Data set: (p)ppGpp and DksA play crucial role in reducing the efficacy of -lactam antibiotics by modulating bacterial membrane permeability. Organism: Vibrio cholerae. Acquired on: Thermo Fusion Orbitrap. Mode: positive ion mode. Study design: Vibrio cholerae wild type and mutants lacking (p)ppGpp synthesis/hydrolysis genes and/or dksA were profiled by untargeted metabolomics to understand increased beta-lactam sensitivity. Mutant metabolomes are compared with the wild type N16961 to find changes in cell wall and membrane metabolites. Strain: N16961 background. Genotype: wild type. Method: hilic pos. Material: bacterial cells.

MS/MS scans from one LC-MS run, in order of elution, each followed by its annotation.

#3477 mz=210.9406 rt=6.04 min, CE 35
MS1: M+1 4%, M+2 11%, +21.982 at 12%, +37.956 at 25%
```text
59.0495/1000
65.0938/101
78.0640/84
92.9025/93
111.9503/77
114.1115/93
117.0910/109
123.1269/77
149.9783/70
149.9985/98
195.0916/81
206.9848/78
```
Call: No annotation.

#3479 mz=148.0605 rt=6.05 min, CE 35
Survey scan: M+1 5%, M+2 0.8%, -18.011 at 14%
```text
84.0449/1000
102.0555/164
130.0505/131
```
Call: Best structure, with high confidence: glutamic acid, NC(CCC(=O)O)C(=O)O (C5H9NO4, [M+H]+). Likely class: Carboxylic acids and derivatives.
Candidates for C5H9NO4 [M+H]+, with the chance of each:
- 0.94 glutamic acid, NC(CCC(=O)O)C(=O)O
- 0.06 none of these
Assigned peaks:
- m/z 130.0505 C5H8NO3+ (H2O lost)
- m/z 102.0555 C4H8NO2+ (CH2O2 lost)
- m/z 84.0449 C4H6NO+ (CH2O2 + H2O lost)

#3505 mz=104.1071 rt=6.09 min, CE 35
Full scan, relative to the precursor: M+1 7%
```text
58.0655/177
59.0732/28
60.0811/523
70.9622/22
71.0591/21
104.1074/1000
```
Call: Best structure, with high confidence: Choline, C[N+](C)(C)CCO (C5H14NO, [M]+). Likely class: Organonitrogen compounds.
Candidates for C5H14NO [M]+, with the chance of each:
- 0.93 Choline, C[N+](C)(C)CCO
- 0.07 none of these
Assigned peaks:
- m/z 104.1074 precursor
- m/z 60.0811 C3H10N+ protonated trimethylamine
- m/z 58.0655 C3H8N+ dimethyliminium

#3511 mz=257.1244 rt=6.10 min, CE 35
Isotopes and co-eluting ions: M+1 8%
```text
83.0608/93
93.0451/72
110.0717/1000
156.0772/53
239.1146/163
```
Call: Ion C10H17N4O4+, likely [M+H]+ of C10H16N4O4; structure open. Likely class: Carboxylic acids and derivatives.
Candidates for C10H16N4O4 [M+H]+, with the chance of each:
- 0.42 Histidylthreonine, CC(O)C(NC(=O)C(N)Cc1c[nH]cn1)C(=O)O
- 0.07 Thr-His, CC(O)C(N)C(=O)NC(Cc1cnc[nH]1)C(=O)O
- 0.51 none of these
Assigned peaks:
- m/z 239.1146 C10H15N4O3+ (H2O lost)
- m/z 156.0772 C6H10N3O2+
- m/z 110.0717 C5H8N3+
- m/z 93.0451 C5H5N2+
- m/z 83.0608 C4H7N2+

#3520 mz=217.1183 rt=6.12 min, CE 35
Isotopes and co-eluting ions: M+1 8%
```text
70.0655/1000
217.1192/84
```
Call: Composition C9H17N2O4+; not identified further. Likely class: Carboxylic acids and derivatives.
Candidates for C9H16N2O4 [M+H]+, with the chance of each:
- 0.15 2,5-Bis(acetylamino)pentanoic acid, CC(=O)NCCCC(NC(C)=O)C(=O)O
- 0.85 none of these
Assigned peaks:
- m/z 217.1192 precursor
- m/z 70.0655 C4H8N+

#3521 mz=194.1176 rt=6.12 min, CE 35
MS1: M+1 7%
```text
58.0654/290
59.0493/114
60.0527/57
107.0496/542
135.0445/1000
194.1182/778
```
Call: Ion C11H16NO2+, likely [M]+ of C11H16NO2; structure open.
Candidates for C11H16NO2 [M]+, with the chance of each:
- 0.56 (4-carboxyphenyl)methyl-trimethylazanium, C[N+](C)(C)Cc1ccc(C(=O)O)cc1
- 0.06 (3-carboxyphenyl)methyl-trimethylazanium, C[N+](C)(C)Cc1cccc(C(=O)O)c1
- 0.38 none of these
Assigned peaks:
- m/z 194.1182 precursor
- m/z 135.0445 C8H7O2+ (C3H9N lost)
- m/z 107.0496 C7H7O+ (C4H9NO lost)
- m/z 59.0493 C3H7O+
- m/z 58.0654 C3H8N+

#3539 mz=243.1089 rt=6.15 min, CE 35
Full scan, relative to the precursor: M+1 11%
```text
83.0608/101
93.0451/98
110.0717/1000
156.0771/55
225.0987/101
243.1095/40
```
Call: Composition C9H15N4O4+; not identified further. Likely class: Carboxylic acids and derivatives.
Assigned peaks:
- m/z 243.1095 precursor
- m/z 225.0987 C9H13N4O3+ (H2O lost)
- m/z 156.0771 C6H10N3O2+ (C3H5NO2 lost)
- m/z 110.0717 C5H8N3+
- m/z 93.0451 C5H5N2+
- m/z 83.0608 C4H7N2+

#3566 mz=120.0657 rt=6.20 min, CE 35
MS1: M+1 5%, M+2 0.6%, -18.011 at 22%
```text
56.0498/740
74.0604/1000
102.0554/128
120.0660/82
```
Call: Composition C4H10NO3+; not identified further. Likely class: Carboxylic acids and derivatives. May be an in-source fragment.
Assigned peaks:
- m/z 120.0660 precursor
- m/z 102.0554 C4H8NO2+ (H2O lost)
- m/z 74.0604 C3H8NO+ (CH2O2 lost)
- m/z 56.0498 C3H6N+ (CH2O2 + H2O lost)

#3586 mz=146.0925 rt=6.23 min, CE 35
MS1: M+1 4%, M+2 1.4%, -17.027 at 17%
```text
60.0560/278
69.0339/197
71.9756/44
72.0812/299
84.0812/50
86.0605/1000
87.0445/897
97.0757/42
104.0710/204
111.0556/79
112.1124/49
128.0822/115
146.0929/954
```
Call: [M+H]+, C5H11N3O2, NC(N)=NCCCC(=O)O, 4-guanidinobutanoic acid [level 2]. Class: Carboxylic acids and derivatives.
Assigned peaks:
- m/z 146.0929 precursor
- m/z 128.0822 C5H10N3O+ (H2O lost)
- m/z 111.0556 C5H7N2O+ (H2O + NH3 lost)
- m/z 104.0710 C4H10NO2+ (CH2N2 lost)
- m/z 87.0445 C4H7O2+ from *CCCC(=O)O
- m/z 86.0605 C4H8NO+ (CH4N2O lost)
- m/z 72.0812 C4H10N+ (CH2N2O2 lost)
- m/z 69.0339 C4H5O+ (CH7N3O lost)

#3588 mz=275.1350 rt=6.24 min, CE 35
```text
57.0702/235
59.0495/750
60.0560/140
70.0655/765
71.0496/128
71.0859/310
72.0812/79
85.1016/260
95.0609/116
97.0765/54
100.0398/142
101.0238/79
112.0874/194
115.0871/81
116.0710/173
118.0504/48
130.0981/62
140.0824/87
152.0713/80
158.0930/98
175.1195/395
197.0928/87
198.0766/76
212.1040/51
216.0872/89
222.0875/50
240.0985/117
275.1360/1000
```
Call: Ion C10H19N4O5+, likely [M+H]+ of C10H18N4O5; structure open. Likely class: Carboxylic acids and derivatives.
Assigned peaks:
- m/z 275.1360 precursor
- m/z 240.0985 C10H14N3O4+ (H2O + NH3 lost)
- m/z 222.0875 C10H12N3O3+ (2 H2O + NH3 lost)
- m/z 216.0872 C9H14NO5+ (CH5N3 lost)
- m/z 212.1040 C9H14N3O3+ (CH5NO2 lost)
- m/z 198.0766 C9H12NO4+ (CH7N3O lost)
- m/z 197.0928 C9H13N2O3+ (CH6N2O2 lost)
- m/z 175.1195 C6H15N4O2+
- m/z 158.0930 C6H12N3O2+
- m/z 152.0713 C8H10NO2+
- m/z 140.0824 C6H10N3O+
- m/z 130.0981 C5H12N3O+
- m/z 118.0504 C4H8NO3+
- m/z 116.0710 C5H10NO2+
- m/z 115.0871 C5H11N2O+
- m/z 112.0874 C5H10N3+
- m/z 101.0238 C4H5O3+
- m/z 100.0398 C4H6NO2+
- m/z 97.0765 C5H9N2+
- m/z 95.0609 C5H7N2+
- m/z 85.1016 C6H13+
- m/z 72.0812 C4H10N+
- m/z 71.0859 C5H11+
- m/z 71.0496 C4H7O+
- m/z 70.0655 C4H8N+
- m/z 59.0495 C3H7O+
- m/z 57.0702 C4H9+

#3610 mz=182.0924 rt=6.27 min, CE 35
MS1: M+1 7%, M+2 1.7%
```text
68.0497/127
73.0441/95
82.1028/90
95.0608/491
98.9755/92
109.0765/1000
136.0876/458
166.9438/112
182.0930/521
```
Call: Ion C8H12N3O2+, likely [M+H]+ of C8H11N3O2; structure open. Likely class: Carboxylic acids and derivatives.
Candidates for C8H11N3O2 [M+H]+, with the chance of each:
- 0.36 CC1NC(C(=O)O)Cc2[nH]cnc21
- 0.10 CC1(C(=O)O)Cc2nc[nH]c2CN1
- 0.04 CC1(C(=O)O)NCCc2[nH]cnc21
- 0.03 Cn1cnc2c1CC(C(=O)O)NC2
- 0.47 none of these
Assigned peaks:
- m/z 182.0930 precursor
- m/z 136.0876 C7H10N3+ (CH2O2 lost)
- m/z 109.0765 C6H9N2+ (C2H3NO2 lost)
- m/z 95.0608 C5H7N2+ (C3H5NO2 lost)
- m/z 68.0497 C4H6N+

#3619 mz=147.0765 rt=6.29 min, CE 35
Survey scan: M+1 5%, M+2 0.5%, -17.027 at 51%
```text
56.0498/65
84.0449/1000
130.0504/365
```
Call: [M+H]+ of Glutamine (C5H10N2O3); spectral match. N=C(O)CCC(N)C(=O)O. Compound class: Organic acids and derivatives / Carboxylic acids and derivatives.
Assigned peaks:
- m/z 130.0504 C5H8NO3+ (NH3 lost)
- m/z 84.0449 C4H6NO+ (CH5NO2 lost)
- m/z 56.0498 C3H6N+ (C2H5NO3 lost)
